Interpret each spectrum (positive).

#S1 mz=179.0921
68.050 : 12 [C4H6N+]
69.045 : 4
95.061 : 37 [C5H7N2+ loss of C3H4N2O]
96.046 : 1
96.057 : 2
96.065 : 2
110.071 : 4 [C5H8N3+ loss of C3H3NO]
120.056 : 6 [C6H6N3+ loss of C2H5NO]
137.082 : 100 [C6H9N4+ loss of C2H2O]
138.086 : 7
161.082 : 11 [C8H9N4+ loss of H2O]
162.087 : 2
179.093 : 15 [precursor]
Assignment: Likely formula C8H10N4O ([M+H]+, ion C8H11N4O+). Confidence 0.91. Retention time: 21 s.

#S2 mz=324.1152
109.045 : 52 [C7H6F+]
110.049 : 3
134.073 : 3
149.060 : 1
154.018 : 2
164.083 : 10 [C7H15ClNO+]
169.005 : 11 [C8H6ClO2+]
171.002 : 3
179.094 : 2
184.003 : 1
184.029 : 100
185.032 : 11
186.025 : 26
199.052 : 83 [C10H12ClO2+]
200.055 : 9
201.049 : 19
324.116 : 47 [precursor]
Assignment: The ion is C17H20ClFNO2+. Likely class: Benzene and substituted derivatives. Confidence 0.95. Retention time: 404 s.

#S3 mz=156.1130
56.966 : 4
58.067 : 3
67.056 : 3
69.046 : 3
72.939 : 3
84.081 : 20 [C5H10N+ loss of C2H4N2O]
93.071 : 3
95.087 : 2
97.066 : 4
109.102 : 3
111.092 : 100 [C6H11N2+ loss of CH3NO]
112.076 : 6 [C6H10NO+ loss of CH4N2]
112.096 : 6
113.964 : 4
125.005 : 2
131.976 : 2
139.077 : 3
156.115 : 14 [precursor]
Assignment: Likely formula C7H13N3O ([M+H]+, ion C7H14N3O+). Likely class: Carboxylic acids and derivatives. Confidence 0.92. Retention time: 67 s.

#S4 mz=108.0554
56.050 : 2
66.035 : 100 [C4H4N+ loss of CH2N2]
67.030 : 33 [C3H3N2+ loss of C2H3N]
67.038 : 6
68.033 : 1
68.038 : 2
79.030 : 1
79.055 : 7
80.050 : 3
81.045 : 2
91.055 : 1
108.056 : 3 [precursor]
Assignment: The ion is C5H6N3+. Confidence 1.00. Retention time: 18 s.

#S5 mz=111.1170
55.055 : 21 [C4H7+ loss of C4H8]
67.056 : 2
69.046 : 8
69.071 : 100 [C5H9+ loss of C3H6]
69.994 : 2
70.074 : 3
78.969 : 2
81.071 : 2
83.087 : 5 [C6H11+ loss of C2H4]
85.066 : 2
96.082 : 2
109.103 : 2
Assignment: The ion is C8H15+. Confidence 1.00. Retention time: 200 s.

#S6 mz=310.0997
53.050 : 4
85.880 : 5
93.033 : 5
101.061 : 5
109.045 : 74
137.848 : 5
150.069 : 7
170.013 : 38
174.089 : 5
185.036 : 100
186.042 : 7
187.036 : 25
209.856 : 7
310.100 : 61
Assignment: No confident match or formula. Retention time: 342 s.

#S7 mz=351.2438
61.933 : 5
92.118 : 6
105.071 : 14 [C8H9+]
188.143 : 100 [C13H18N+]
189.150 : 8
230.155 : 6 [C15H20NO+]
351.243 : 86 [precursor]
Assignment: The ion is C23H31N2O+. Likely class: Piperidines. Confidence 1.00. Retention time: 446 s.

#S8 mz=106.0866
58.066 : 6
62.061 : 2 [C2H8NO+ loss of C2H4O]
64.017 : 1
70.066 : 70 [C4H8N+ loss of 2 H2O]
71.070 : 3
79.055 : 2
87.014 : 1
88.076 : 92 [C4H10NO+ loss of H2O]
89.080 : 3
91.056 : 2
104.107 : 14
106.087 : 100 [precursor]
Assignment: C4H11NO2, seen as [M+H]+. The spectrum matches Diethanolamine, OCCNCCO (MSI level 2). Regioisomers cannot be ruled out by MS2. Belongs to Organonitrogen compounds. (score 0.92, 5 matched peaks). Retention time: 47 s.

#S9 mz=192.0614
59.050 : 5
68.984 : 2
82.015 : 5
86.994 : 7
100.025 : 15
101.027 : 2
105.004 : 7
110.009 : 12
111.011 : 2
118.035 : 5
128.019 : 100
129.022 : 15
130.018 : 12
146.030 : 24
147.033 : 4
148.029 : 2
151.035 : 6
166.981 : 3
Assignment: No annotation. Retention time: 375 s.

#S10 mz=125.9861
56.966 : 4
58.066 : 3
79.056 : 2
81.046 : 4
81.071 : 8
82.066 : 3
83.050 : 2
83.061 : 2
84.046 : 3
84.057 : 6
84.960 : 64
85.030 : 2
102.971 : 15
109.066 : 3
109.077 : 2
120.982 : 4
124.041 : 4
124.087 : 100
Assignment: No confident match or formula. Retention time: 30 s.

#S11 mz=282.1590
84.960 : 2
192.081 : 12 [C14H10N+ loss of C3H10N2O]
193.085 : 3
194.096 : 67 [C14H12N+ loss of C3H8N2O]
195.100 : 11
216.950 : 1
220.076 : 2
234.961 : 2
237.054 : 1
237.102 : 100 [C15H13N2O+ loss of C2H7N]
238.105 : 19
239.107 : 1
Assignment: Likely formula C17H19N3O ([M+H]+, ion C17H20N3O+). Likely class: Benzazepines. Confidence 0.99. Retention time: 454 s.
Structure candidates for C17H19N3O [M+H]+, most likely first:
CN(C)C1Cc2ccccc2N(C(N)=O)c2ccccc21 (in silico) 0.14
other 0.86

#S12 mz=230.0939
99.015 : 2
103.055 : 2
164.083 : 14 [C7H15ClNO+ loss of C4H2O]
164.986 : 3
169.007 : 3
169.043 : 2
184.028 : 60
185.033 : 4
186.025 : 15
195.105 : 2
199.052 : 100 [C10H12ClO2+ loss of CH5N]
200.055 : 14
201.052 : 35
230.094 : 21 [precursor]
Assignment: Likely formula C11H16ClNO2 ([M+H]+, ion C11H17ClNO2+). Likely class: Benzene and substituted derivatives. Confidence 0.95. Retention time: 267 s.
Structure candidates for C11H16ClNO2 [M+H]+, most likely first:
2-(4-chloro-2,5-dimethoxyphenyl)-N-methylethanamine, CNCCc1cc(OC)c(Cl)cc1OC (in silico) 0.11
other 0.89

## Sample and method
Source given for the study: Law enforcement seizures, Powder
Preparation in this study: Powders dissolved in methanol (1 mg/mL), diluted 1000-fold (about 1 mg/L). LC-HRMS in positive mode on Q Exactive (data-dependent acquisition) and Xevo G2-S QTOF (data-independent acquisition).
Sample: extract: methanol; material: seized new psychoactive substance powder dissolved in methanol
Title: 42 New psychoactive substances investigated on Q-Exactive and Xevo G2-S QTOF
